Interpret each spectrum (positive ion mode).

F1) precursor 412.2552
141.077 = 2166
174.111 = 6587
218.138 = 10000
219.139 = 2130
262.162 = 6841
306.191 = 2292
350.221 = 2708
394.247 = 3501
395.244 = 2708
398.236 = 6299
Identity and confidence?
The ion is C18H38NO9+. Another ion of the same compound would help confirm this. Confidence 0.95. RT = 148 s

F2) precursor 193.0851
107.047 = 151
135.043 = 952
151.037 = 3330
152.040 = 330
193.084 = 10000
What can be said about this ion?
The ion is C11H13O3+. Confidence 0.98. RT = 151 s

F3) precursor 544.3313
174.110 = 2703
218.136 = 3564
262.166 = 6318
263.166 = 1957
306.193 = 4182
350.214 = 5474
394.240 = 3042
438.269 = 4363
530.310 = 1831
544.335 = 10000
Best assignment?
The ion is C24H50NO12+. Another ion of the same compound would help confirm this. Confidence 0.94. RT = 166 s

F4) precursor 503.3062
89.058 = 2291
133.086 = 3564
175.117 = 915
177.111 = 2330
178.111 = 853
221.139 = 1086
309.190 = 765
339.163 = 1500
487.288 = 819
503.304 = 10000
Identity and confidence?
The ion is C22H47O12+. Likely class: Organooxygen compounds. Confidence 0.99. RT = 168 s

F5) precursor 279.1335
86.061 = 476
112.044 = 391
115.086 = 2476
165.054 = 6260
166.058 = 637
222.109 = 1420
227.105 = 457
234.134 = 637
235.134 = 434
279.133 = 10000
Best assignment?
The ion is C14H19N2O4+. Another ion of the same compound would help confirm this. Confidence 0.96. RT = 169 s

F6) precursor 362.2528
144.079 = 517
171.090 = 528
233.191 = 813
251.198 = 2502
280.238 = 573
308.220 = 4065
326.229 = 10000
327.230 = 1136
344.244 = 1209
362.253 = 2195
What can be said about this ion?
Likely formula C18H35NO6 ([M+H]+, ion C18H36NO6+). Likely class: Carboxylic acids and derivatives. Confidence 0.95. RT = 196 s.
Possible structures for C18H35NO6 [M+H]+ (probability): O=C(O)CNC(=O)CCCCCCCC(O)C(O)CCCCCCO (in silico) (0.17) | something else (0.83)

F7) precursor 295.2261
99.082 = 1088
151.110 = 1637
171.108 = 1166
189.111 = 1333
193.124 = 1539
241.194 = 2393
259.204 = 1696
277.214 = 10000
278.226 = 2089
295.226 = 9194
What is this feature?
The ion is C18H31O3+. Confidence 1.00. RT = 250 s

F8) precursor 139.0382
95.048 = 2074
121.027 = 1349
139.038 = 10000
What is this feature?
The ion is C7H7O3+. Possibly formed in the source. Confidence 0.98. RT = 253 s

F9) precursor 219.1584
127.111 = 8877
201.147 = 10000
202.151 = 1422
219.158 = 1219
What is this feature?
The ion is C11H23O4+. Likely class: Glycerolipids. Confidence 0.91. RT = 255 s

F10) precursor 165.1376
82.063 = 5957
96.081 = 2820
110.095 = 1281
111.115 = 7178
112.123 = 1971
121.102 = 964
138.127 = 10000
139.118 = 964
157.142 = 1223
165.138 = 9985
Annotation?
Likely formula C10H16N2 ([M+H]+, ion C10H17N2+). Confidence 0.94. RT = 259 s.
Possible structures for C10H16N2 [M+H]+ (probability): 2,5-diisocyano-2,5-dimethylhexane, [C-]#[N+]C(C)(C)CCC(C)(C)[N+]#[C-] (0.30) | 1,8-diisocyanooctane, [C-]#[N+]CCCCCCCC[N+]#[C-] (0.15) | 2,2,5,5-tetramethylhexanedinitrile, CC(C)(C#N)CCC(C)(C)C#N (0.11) | 2,5-diisocyano-2,4-dimethylhexane, [C-]#[N+]C(C)C(C)CC(C)(C)[N+]#[C-] (0.05) | something else (0.39)

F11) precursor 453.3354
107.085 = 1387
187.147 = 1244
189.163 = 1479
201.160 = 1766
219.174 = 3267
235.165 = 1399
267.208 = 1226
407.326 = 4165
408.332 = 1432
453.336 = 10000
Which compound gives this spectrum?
The ion is C30H45O3+. Confidence 0.93. RT = 301 s

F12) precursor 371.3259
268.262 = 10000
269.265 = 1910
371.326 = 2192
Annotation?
The ion is C21H43N2O3+. Confidence 0.99. RT = 312 s

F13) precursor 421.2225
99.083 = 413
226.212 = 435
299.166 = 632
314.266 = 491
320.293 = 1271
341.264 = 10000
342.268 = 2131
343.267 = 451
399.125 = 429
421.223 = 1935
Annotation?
Likely formula C18H38O7S ([M+Na]+, ion C18H38NaO7S+). Likely class: Organic sulfuric acids and derivatives. Confidence 0.93. RT = 339 s.
Possible structures for C18H38O7S [M+Na]+ (probability): 2-[2-(2-dodecoxyethoxy)ethoxy]ethyl hydrogen sulfate, CCCCCCCCCCCCOCCOCCOCCOS(=O)(=O)O (0.46) | something else (0.54)

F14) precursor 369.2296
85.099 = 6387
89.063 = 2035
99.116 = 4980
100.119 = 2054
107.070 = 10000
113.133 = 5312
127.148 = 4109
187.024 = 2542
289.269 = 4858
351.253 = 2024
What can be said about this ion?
Likely formula C17H36O6S ([M+H]+, ion C17H37O6S+). Likely class: Organic sulfuric acids and derivatives. Confidence 0.91. RT = 351 s.
Possible structures for C17H36O6S [M+H]+ (probability): 2-(2-tridecoxyethoxy)ethyl hydrogen sulfate, CCCCCCCCCCCCCOCCOCCOS(=O)(=O)O (0.27) | 2-(2-tridecan-2-yloxyethoxy)ethyl hydrogen sulfate, CCCCCCCCCCCC(C)OCCOCCOS(=O)(=O)O (0.07) | something else (0.66)

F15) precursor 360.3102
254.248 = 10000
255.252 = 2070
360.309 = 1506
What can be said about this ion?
Likely formula C20H41NO4 ([M+H]+, ion C20H42NO4+). Likely class: Carboxylic acids and derivatives. Confidence 0.99. RT = 364 s.
Possible structures for C20H41NO4 [M+H]+ (probability): CCCCCCCCCCCCN(CCOCCOCCO)C(C)=O (in silico) (0.14) | something else (0.86)

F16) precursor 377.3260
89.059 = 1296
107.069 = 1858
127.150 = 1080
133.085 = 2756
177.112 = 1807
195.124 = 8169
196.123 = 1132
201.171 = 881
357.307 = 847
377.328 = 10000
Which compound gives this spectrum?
Likely formula C21H44O5 ([M+H]+, ion C21H45O5+). Likely class: Organooxygen compounds. Confidence 0.92. RT = 366 s.
Possible structures for C21H44O5 [M+H]+ (probability): 2-[2-[2-(2-tridecoxyethoxy)ethoxy]ethoxy]ethanol, CCCCCCCCCCCCCOCCOCCOCCOCCO (0.38) | 1-[2-[2-[2-(2-pentoxyethoxy)ethoxy]ethoxy]ethoxy]octane, CCCCCCCCOCCOCCOCCOCCOCCCCC (0.07) | 2-[2-[2-(2-tridecan-6-yloxyethoxy)ethoxy]ethoxy]ethanol, CCCCCCCC(CCCCC)OCCOCCOCCOCCO (0.06) | 2-[2-[2-(2-tridecan-7-yloxyethoxy)ethoxy]ethoxy]ethanol, CCCCCCC(CCCCCC)OCCOCCOCCOCCO (0.05) | 2-[2-[2-(2-tridecan-5-yloxyethoxy)ethoxy]ethoxy]ethanol, CCCCCCCCC(CCCC)OCCOCCOCCOCCO (0.05) | something else (0.39)

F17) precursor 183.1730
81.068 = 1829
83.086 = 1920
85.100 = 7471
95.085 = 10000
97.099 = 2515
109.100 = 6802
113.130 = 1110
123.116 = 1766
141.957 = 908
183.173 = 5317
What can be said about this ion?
The ion is C12H23O+. Confidence 1.00. RT = 378 s

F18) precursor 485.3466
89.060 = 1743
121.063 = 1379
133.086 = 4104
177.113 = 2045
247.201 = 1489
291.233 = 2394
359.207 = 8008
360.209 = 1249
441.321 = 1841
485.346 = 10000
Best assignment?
Likely formula C27H48O7 ([M+H]+, ion C27H49O7+). Likely class: Benzene and substituted derivatives. Confidence 0.90. RT = 391 s.
Possible structures for C27H48O7 [M+H]+ (probability): CCCCCCC(C)(C)c1ccc(OCCOCCOCCOCCOCCOCCO)cc1 (0.26) | CCCCCCCCCc1ccc(OCCOCCOCCOCCOCCOCCO)cc1 (0.05) | something else (0.69)

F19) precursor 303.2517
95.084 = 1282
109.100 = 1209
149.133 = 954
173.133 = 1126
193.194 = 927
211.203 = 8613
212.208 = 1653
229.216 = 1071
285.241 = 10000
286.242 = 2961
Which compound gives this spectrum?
Level 3: C17H34O4 | [M+H]+ | MG 14:0 or isomer. The spectrum gives chain length, not branching or attachment site. Compound class: monoacylglycerol. RT = 395 s

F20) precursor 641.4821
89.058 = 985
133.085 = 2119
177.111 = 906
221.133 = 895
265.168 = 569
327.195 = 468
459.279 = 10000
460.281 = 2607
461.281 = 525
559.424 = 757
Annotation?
Likely formula C33H68O11 ([M+H]+, ion C33H69O11+). Likely class: Organooxygen compounds. Confidence 0.91. RT = 412 s.
Possible structures for C33H68O11 [M+H]+ (probability): CCCCCCCCCCCC(C)OCCOCCOCCOCCOCCOCCOCCOCCOCCOCCO (0.24) | C13-Alcohol-10-ethoxylate, CCCCCCCCCCCCCOCCOCCOCCOCCOCCOCCOCCOCCOCCOCCO (0.04) | something else (0.72)

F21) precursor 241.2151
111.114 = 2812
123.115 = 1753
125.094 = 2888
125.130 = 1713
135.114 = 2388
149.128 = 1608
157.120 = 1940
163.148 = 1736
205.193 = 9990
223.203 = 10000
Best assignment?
Likely formula C15H28O2 ([M+H]+, ion C15H29O2+). Confidence 0.92. RT = 415 s

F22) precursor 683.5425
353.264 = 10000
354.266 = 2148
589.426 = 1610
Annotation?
The ion is C38H76NaO8+. Confidence 0.99. RT = 435 s

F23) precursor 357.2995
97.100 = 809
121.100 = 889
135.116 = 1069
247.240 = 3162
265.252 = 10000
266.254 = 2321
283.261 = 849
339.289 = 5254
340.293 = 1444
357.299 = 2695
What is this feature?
Tentative: MG 18:1 (C21H40O4, [M+H]+). Double-bond position and branching are not determined. Class: monoacylglycerol. RT = 443 s

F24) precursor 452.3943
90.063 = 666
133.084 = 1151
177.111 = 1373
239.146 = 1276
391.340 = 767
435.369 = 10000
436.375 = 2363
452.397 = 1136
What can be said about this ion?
Likely formula C24H50O6 ([M+NH4]+, ion C24H54NO6+). Likely class: Organooxygen compounds. Confidence 0.95. RT = 444 s.
Possible structures for C24H50O6 [M+NH4]+ (probability): CCCCCCCCCCCCCCOCCOCCOCCOCCOCCO (0.52) | something else (0.48)

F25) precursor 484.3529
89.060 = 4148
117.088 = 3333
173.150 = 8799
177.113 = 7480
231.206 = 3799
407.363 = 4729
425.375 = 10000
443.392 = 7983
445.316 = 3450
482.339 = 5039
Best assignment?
Not annotated. RT = 485 s

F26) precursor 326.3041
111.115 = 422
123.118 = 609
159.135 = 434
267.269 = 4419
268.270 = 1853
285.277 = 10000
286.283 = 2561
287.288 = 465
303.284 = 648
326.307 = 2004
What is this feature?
The ion is C20H40NO2+. Confidence 1.00. RT = 493 s

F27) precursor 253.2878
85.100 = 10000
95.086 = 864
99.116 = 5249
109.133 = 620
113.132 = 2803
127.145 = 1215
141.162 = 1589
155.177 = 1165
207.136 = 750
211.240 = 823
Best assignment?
The ion is C18H37+. Confidence 0.99. RT = 516 s

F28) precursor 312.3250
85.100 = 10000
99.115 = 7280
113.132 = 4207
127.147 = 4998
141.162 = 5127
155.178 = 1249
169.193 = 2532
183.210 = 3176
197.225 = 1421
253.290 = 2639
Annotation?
The ion is C20H42NO+. Confidence 0.98. RT = 517 s

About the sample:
Organism or sample type: Homo sapiens
Instrument: maXis
Preparation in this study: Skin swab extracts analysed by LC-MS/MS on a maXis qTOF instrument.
Material: skin swab extract
Project: skin swabs
Accession: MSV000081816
